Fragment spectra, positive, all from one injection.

Spectrum(title="F1", prec_mz=826.5333, z="1+", mz=np.array([184.074,489.250,626.537,643.465,643.497,676.464,712.560,766.486,767.464,768.549,808.587,809.556,826.536]), rel_int=np.array([4,1,1,12,2,1,1,1,14,4,8,1,100]), assignment=["","","","","","","","C43H70NNaO7P+ (loss of C3H8O)","C43H69NaO8P+ (loss of C3H9N)","","","","C46H78NNaO8P+ precursor"])
ID: C46H78NNaO8P+; most likely C46H78NO8P as [M+Na]+. No structure assigned. Likely class: Glycerophospholipids. Estimated probability 0.97. Elutes at 337 s.

Spectrum(title="F2", prec_mz=890.5793, z="1+", mz=np.array([327.290,613.518,711.536,873.552,890.575]), rel_int=np.array([4,100,1,15,14]), assignment=["C20H39O3+","C40H69O4+","","C46H82O13P+ (loss of NH3)","C46H85NO13P+ precursor"])
ID: C46H85NO13P+; most likely C46H81O13P as [M+NH4]+. No structure assigned. Likely class: Glycerophospholipids. Estimated probability 0.99. Elutes at 338 s.

Spectrum(title="F3", prec_mz=752.5191, z="1+", mz=np.array([146.981,547.473,569.453,693.448,752.522]), rel_int=np.array([2,3,13,16,100]), assignment=["C2H5NaO4P+","","","C37H67NaO8P+ (loss of C3H9N)","C40H76NNaO8P+ precursor"])
ID: C40H76NNaO8P+; most likely C40H76NO8P as [M+Na]+. No structure assigned. Likely class: Glycerophospholipids. Estimated probability 0.98. Elutes at 347 s.

Spectrum(title="F4", prec_mz=489.3971, z="1+", mz=np.array([59.063,131.086,137.100,149.097,165.091,177.091,191.142,195.035,215.141,233.154,237.082,289.221,303.234,364.362,373.308,383.365,429.375,489.396]), rel_int=np.array([4,4,2,5,4,14,4,5,2,3,8,3,2,3,4,2,60,100]), assignment=["","C10H11+","","C10H13O+","C10H13O2+","C11H13O2+","C13H19O+","","","C15H21O2+","","","","","C25H41O2+","","C29H49O2+ (loss of C2H4O2)","C31H53O4+ precursor"])
ID: Composition C31H53O4+; not identified further. Likely class: Prenol lipids. Estimated probability 0.93. Elutes at 350 s.

Spectrum(title="F5", prec_mz=904.5935, z="1+", mz=np.array([341.306,627.533,887.564,904.590]), rel_int=np.array([6,100,15,12]), assignment=["C21H41O3+","","C47H84O13P+ (loss of NH3)","C47H87NO13P+ precursor"])
ID: C47H87NO13P+; most likely C47H83O13P as [M+NH4]+. No structure assigned. Likely class: Glycerophospholipids. Estimated probability 0.99. Elutes at 354 s.

Spectrum(title="F6", prec_mz=788.6214, z="1+", mz=np.array([184.073,361.274,603.532,647.502,730.536,770.619,780.562,786.068,788.623]), rel_int=np.array([25,1,11,17,22,1,1,1,100]), assignment=["C5H15NO4P+","","C39H71O4+","C36H72O7P+","C40H77NO8P+ (loss of C4H10)","","","","C44H87NO8P+ precursor"])
ID: Level 3: PC 36:1 | C44H86NO8P | [M+H]+. Elutes at 360 s.

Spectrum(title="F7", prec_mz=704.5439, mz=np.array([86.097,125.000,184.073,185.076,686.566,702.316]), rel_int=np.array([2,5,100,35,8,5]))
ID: Unassigned. Elutes at 362 s.

Spectrum(title="F8", prec_mz=766.5403, z="1+", mz=np.array([146.980,184.073,561.484,583.468,623.500,624.504,625.506,707.461,707.538,708.542,728.518,764.060,764.111,766.535]), rel_int=np.array([1,2,3,12,1,1,3,15,1,8,1,1,1,100]), assignment=["","","","","","C40H66NO4+","","C38H69NaO8P+ (loss of C3H9N)","C40H77NaO6P+ (loss of CHNO2)","","C38H76NNaO8P+ (loss of C3H2)","","","C41H78NNaO8P+ precursor"])
ID: C41H78NNaO8P+; most likely C41H78NO8P as [M+Na]+. No structure assigned. Likely class: Glycerophospholipids. Estimated probability 0.97. Elutes at 367 s.

Spectrum(title="F9", prec_mz=806.5706, z="1+", mz=np.array([86.098,125.001,166.064,184.074,184.851,184.867,184.963,185.068,185.169,478.329,496.340,550.329,568.340,623.504,803.983,806.566]), rel_int=np.array([2,3,1,31,2,1,2,2,2,1,3,1,1,1,9,100]), assignment=["","C2H6O4P+","","C5H15NO4P+","","","","","","","","C30H49NO6P+","","","","C46H81NO8P+ precursor"])
ID: Level 3: PC 38:6 | C46H80NO8P | [M+H]+. Elutes at 375 s.

Spectrum(title="F10", prec_mz=828.5536, z="1+", mz=np.array([146.982,184.074,623.505,645.486,769.478,770.570,806.570,807.574,828.551]), rel_int=np.array([1,1,2,17,20,3,1,1,100]), assignment=["","","","","C43H71NaO8P+ (loss of C3H9N)","","","","C46H80NNaO8P+ precursor"])
ID: C46H80NNaO8P+; most likely C46H80NO8P as [M+Na]+. No structure assigned. Estimated probability 0.92. Elutes at 375 s.

Spectrum(title="F11", prec_mz=700.5761, z="1+", mz=np.array([252.268,264.268,282.278,444.340,490.498,502.495,504.508,520.506,538.522,682.562,700.576]), rel_int=np.array([3,45,6,2,3,13,4,49,5,100,35]), assignment=["","C18H34N+","C18H36NO+","","","C34H64NO+","","C34H66NO2+","C34H68NO3+","C40H76NO7+ (loss of H2O)","C40H78NO8+ precursor"])
ID: Head-group and chain ions give hexosylceramide: HexCer 18:1;O2/16:0, C40H77NO8, [M+H]+. Elutes at 377 s.

Spectrum(title="F12", prec_mz=717.5919, z="1+", mz=np.array([86.097,125.000,184.072,516.513,699.579,715.287,717.587]), rel_int=np.array([3,6,100,1,10,5,96]), assignment=["","","C5H15NO4P+","","C40H80N2O5P+ (loss of H2O)","","C40H82N2O6P+ precursor"])
ID: sphingomyelin; SM 35:1;O2; C40H81N2O6P; [M+H]+. Only the total of carbons and double bonds is known. Elutes at 377 s.

Spectrum(title="F13", prec_mz=758.5710, z="1+", mz=np.array([86.097,125.000,166.063,184.073,184.852,184.865,184.962,185.072,185.169,186.029,478.330,496.340,502.329,575.502,756.139,758.566]), rel_int=np.array([2,5,1,42,3,1,4,3,3,1,1,5,2,2,11,100]), assignment=["C5H12N+","C2H6O4P+","","C5H15NO4P+","","","","","","","","C24H51NO7P+","C26H49NO6P+","C37H67O4+","","C42H81NO8P+ precursor"])
ID: Lipid: PC 34:2 (C42H80NO8P, [M+H]+). Elutes at 380 s.

Spectrum(title="F14", prec_mz=792.5901, z="1+", mz=np.array([125.000,184.073,185.076,607.556,649.517,650.518,651.524,758.568,759.571,760.576,761.573,780.548,782.570,783.572,784.578,785.578,792.585]), rel_int=np.array([1,54,3,5,1,3,24,71,61,4,1,1,6,8,8,4,100]), assignment=["","C5H15NO4P+","","","","C35H73NO7P+","","","","","","","","","","","C46H83NO7P+ precursor"])
ID: Level 3: PC O-38:6 | C46H82NO7P | [M+H]+. Sum composition; the individual chains are not resolved. Elutes at 386 s.

Spectrum(title="F15", prec_mz=740.5246, z="1+", mz=np.array([203.179,313.274,330.279,599.502,740.522]), rel_int=np.array([1,13,1,100,40]), assignment=["","C19H37O3+","","C39H67O4+","C41H75NO8P+ precursor"])
ID: Composition C41H75NO8P+; not identified further. Estimated probability 1.00. Elutes at 388 s.

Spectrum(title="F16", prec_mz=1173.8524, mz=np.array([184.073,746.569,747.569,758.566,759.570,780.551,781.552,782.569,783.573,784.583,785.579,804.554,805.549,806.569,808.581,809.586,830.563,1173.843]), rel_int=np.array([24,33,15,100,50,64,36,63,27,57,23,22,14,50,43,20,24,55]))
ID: Unassigned. Elutes at 392 s.

Spectrum(title="F17", prec_mz=753.5851, z="1+", mz=np.array([184.074,530.528,570.522,584.514,610.538,611.521,612.532,694.515,731.587,731.610,753.586]), rel_int=np.array([1,1,13,1,1,1,5,25,1,1,100]), assignment=["","","","","","","","C38H74NNaO6P+ (loss of C3H9N)","","","C41H83N2NaO6P+ precursor"])
ID: Lipid SM 36:1;O2 (C41H83N2O6P, [M+Na]+); chains and positions are not fixed. Estimated probability 0.95. Elutes at 403 s.

Spectrum(title="F18", prec_mz=742.5754, z="1+", mz=np.array([86.097,125.000,184.073,480.345,502.329,601.520,740.183,742.573]), rel_int=np.array([1,2,44,2,3,10,3,100]), assignment=["","","C5H15NO4P+","","C26H49NO6P+","C39H69O4+","","C42H81NO7P+ precursor"])
ID: Lipid: PC O-34:3 (C42H80NO7P, [M+H]+). Only the total of carbons and double bonds is known. Elutes at 407 s.

Spectrum(title="F19", prec_mz=760.5864, z="1+", mz=np.array([86.097,125.000,166.062,184.073,184.851,184.864,184.962,185.069,185.169,478.328,496.339,504.345,522.352,577.518,758.147,760.581]), rel_int=np.array([2,4,1,34,2,2,3,4,1,1,4,1,1,2,10,100]), assignment=["C5H12N+","C2H6O4P+","","C5H15NO4P+","","","","","","","C24H51NO7P+","C26H51NO6P+","","","","C42H83NO8P+ precursor"])
ID: Fragments are those of a phosphatidylcholine. Mass fits PC 34:1, C42H82NO8P, as [M+H]+. Sum composition; the individual chains are not resolved. Elutes at 408 s.

Spectrum(title="F20", prec_mz=768.5919, z="1+", mz=np.array([86.097,124.999,184.073,482.361,627.533,758.571,759.572,760.585,761.589,766.118,768.587]), rel_int=np.array([1,2,38,1,5,2,1,15,1,3,100]), assignment=["","C2H6O4P+","C5H15NO4P+","","","","","","","","C44H83NO7P+ precursor"])
ID: Lipid: PC O-36:4 (C44H82NO7P, [M+H]+). Elutes at 408 s.

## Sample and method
Source: Homo sapiens
Study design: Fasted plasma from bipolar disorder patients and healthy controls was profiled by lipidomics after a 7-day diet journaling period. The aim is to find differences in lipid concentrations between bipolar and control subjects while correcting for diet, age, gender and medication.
Run details: method: positive mode QTOF; material: fasted plasma; clinical group: healthy control
Data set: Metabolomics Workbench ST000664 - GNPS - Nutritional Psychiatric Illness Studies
